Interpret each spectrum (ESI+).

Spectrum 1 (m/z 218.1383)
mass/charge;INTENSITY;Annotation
183.1014;1.000;C10H15O3+ loss of H2O + NH3
99.0803;0.809;C6H11O+
165.0908;0.561;C10H13O2+ loss of 2 H2O + NH3
85.0283;0.505;C4H5O2+
137.0959;0.483;C9H13O+ loss of CH7NO3
81.0698;0.458;C6H9+
101.0596;0.305;C5H9O2+
115.0752;0.242;C6H11O2+
155.1064;0.193;C9H15O2+ loss of CH5NO2
97.0647;0.186;C6H9O+
119.0853;0.162;C9H11+ loss of CH9NO4
201.1125;0.156;C10H17O4+ loss of NH3
116.0785;0.153;
147.0802;0.143;C10H11O+ loss of H9NO3
83.0490;0.142;C5H7O+
123.0802;0.129;C8H11O+ loss of C2H9NO3
139.0752;0.126;C8H11O2+ loss of C2H9NO2
55.0544;0.122;C4H7+
69.0698;0.105;C5H9+
111.0439;0.099;C6H7O2+
95.0854;0.099;C7H11+
181.0859;0.097;
182.0891;0.097;
113.0595;0.094;C6H9O2+
79.0541;0.092;C6H7+
141.0908;0.090;C8H13O2+ loss of C2H7NO2
121.0646;0.089;C8H9O+ loss of C2H11NO3
93.0698;0.082;C7H9+
71.0491;0.076;C4H7O+
72.0807;0.074;
57.0337;0.065;C3H5O+
163.0750;0.064;
85.0646;0.063;C5H9O+
146.0410;0.058;
157.0857;0.058;C8H13O3+ loss of C2H7NO
137.0358;0.057;
What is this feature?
The ion is C10H20NO4+. Confidence 1.00. Eluted at 1.1 min.

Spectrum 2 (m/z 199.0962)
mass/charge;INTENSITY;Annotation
115.0752;1.000;C6H11O2+ loss of C4H4O2
69.0698;0.413;C5H9+
97.0646;0.352;C6H9O+
181.0858;0.185;C10H13O3+ loss of H2O
153.0907;0.168;C9H13O2+ loss of CH2O2
71.0491;0.148;C4H7O+
73.0283;0.134;C3H5O2+
163.0751;0.110;C10H11O2+ loss of 2 H2O
135.0802;0.102;C9H11O+ loss of CH2O2 + H2O
79.0541;0.096;C6H7+
95.0490;0.094;C6H7O+
125.0231;0.088;C6H5O3+ loss of C4H10O
139.0387;0.084;C7H7O3+ loss of C3H8O
121.0646;0.083;C8H9O+ loss of C2H6O3
119.0489;0.066;C8H7O+ loss of C2H8O3
139.0751;0.059;C8H11O2+ loss of C2H4O2
137.0595;0.057;C8H9O2+ loss of C2H6O2
85.0283;0.057;C4H5O2+
142.0496;0.056;
97.0283;0.048;C5H5O2+
111.0439;0.048;C6H7O2+ loss of C4H8O2
125.0595;0.047;C7H9O2+ loss of C3H6O2
93.0697;0.044;C7H9+
180.1011;0.043;
145.0645;0.042;C10H9O+ loss of 3 H2O
117.0696;0.042;C9H9+ loss of CH6O4
67.0542;0.041;C5H7+
73.0647;0.038;
180.0737;0.037;
123.0437;0.036;
107.0854;0.036;
116.0786;0.036;
199.0963;0.032;C10H15O4+ (precursor)
91.0541;0.030;
111.0802;0.028;
113.0232;0.028;
Best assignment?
The ion is C10H15O4+. Confidence 1.00. Eluted at 1.1 min.

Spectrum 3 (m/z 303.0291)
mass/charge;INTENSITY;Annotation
273.0188;1.000;C11H11Cl2N2O2+ loss of CH2O
285.0187;0.558;C12H11Cl2N2O2+ loss of H2O
158.0598;0.246;C10H8NO+
163.0863;0.219;C9H11N2O+
219.0316;0.199;C11H8ClN2O+ loss of CH5ClO2
146.0598;0.198;C9H8NO+
118.0649;0.176;C8H8N+
255.0083;0.172;C11H9Cl2N2O+ loss of CH4O2
130.0650;0.159;C9H8N+
176.0703;0.152;C10H10NO2+
206.0364;0.149;C11H9ClNO+ loss of CH4ClNO2
175.0863;0.141;C10H11N2O+
162.0785;0.100;C9H10N2O+•
113.0595;0.094;C6H9O2+
173.0706;0.074;C10H9N2O+
274.0220;0.071;
143.0727;0.061;
185.0706;0.057;C11H9N2O+
134.0598;0.055;C8H8NO+
258.0073;0.054;C11H10Cl2NO2+ loss of CH3NO
286.0217;0.049;
119.0490;0.047;C8H7O+
155.0601;0.045;C10H7N2+
194.0367;0.041;C10H9ClNO+
148.0754;0.041;C9H10NO+
174.0786;0.038;
131.0490;0.037;
164.0701;0.036;
267.0084;0.035;
82.9447;0.032;
145.0756;0.028;
249.0427;0.027;
179.0255;0.026;
133.0648;0.024;
257.0240;0.024;
178.0414;0.024;
Annotation?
Ion C12H13Cl2N2O3+, likely [M+H]+ of C12H12Cl2N2O3; structure open. Confidence 0.92. Eluted at 1.1 min.

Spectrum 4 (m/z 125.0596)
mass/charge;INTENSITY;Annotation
79.0541;1.000;C6H7+ loss of CH2O2
125.0595;0.701;C7H9O2+ (precursor)
97.0646;0.463;C6H9O+ loss of CO
97.0283;0.443;C5H5O2+ loss of C2H4
81.0698;0.433;C6H9+ loss of CO2
69.0335;0.357;C4H5O+ loss of C3H4O
83.0490;0.339;C5H7O+ loss of C2H2O
107.0490;0.295;C7H7O+ loss of H2O
95.0490;0.180;C6H7O+ loss of CH2O
84.9595;0.166;
55.0544;0.149;C4H7+ loss of C3H2O2
55.0181;0.130;C3H3O+ loss of C4H6O
68.9971;0.122;C3HO2+ loss of C4H8
67.0542;0.119;C5H7+ loss of C2H2O2
69.0699;0.109;C5H9+ loss of C2O2
80.0495;0.108;
79.0177;0.098;C5H3O+ loss of C2H6O
81.0333;0.094;C5H5O+ loss of C2H4O
80.0574;0.091;
97.1010;0.082;
96.0523;0.081;
107.0852;0.079;
68.0575;0.075;
57.0337;0.069;C3H5O+ loss of C4H4O
78.9671;0.059;
53.0388;0.058;C4H5+ loss of C3H4O2
96.0442;0.057;
102.9702;0.054;
106.0365;0.040;
120.9805;0.036;
108.0441;0.031;
98.0598;0.031;
82.0652;0.029;
82.0731;0.024;
83.0125;0.023;
71.0127;0.021;
Identity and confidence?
The ion is C7H9O2+. Confidence 1.00. Eluted at 1.1 min.

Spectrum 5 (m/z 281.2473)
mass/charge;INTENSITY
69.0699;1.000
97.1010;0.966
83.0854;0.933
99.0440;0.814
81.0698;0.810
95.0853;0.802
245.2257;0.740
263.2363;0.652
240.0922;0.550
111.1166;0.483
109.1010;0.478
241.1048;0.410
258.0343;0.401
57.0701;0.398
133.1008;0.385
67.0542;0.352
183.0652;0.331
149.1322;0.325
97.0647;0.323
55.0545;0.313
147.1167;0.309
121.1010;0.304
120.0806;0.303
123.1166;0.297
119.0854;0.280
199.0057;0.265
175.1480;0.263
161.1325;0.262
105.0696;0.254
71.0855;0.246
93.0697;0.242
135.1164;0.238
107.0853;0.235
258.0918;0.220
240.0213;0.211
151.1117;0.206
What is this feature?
Unassigned. Eluted at 1.1 min.

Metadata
Source: Alternaria
Instrument: Q Exactive
Study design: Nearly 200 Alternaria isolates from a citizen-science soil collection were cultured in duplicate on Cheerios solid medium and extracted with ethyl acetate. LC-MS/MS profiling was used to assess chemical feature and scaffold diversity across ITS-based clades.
Time: 3 weeks
Method: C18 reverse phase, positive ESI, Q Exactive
Material: fungal culture extract
Extract: ethyl acetate
Data set: Chemical and Genetic Fungal Diversity
Keywords: LCMS, ALTERNARIA
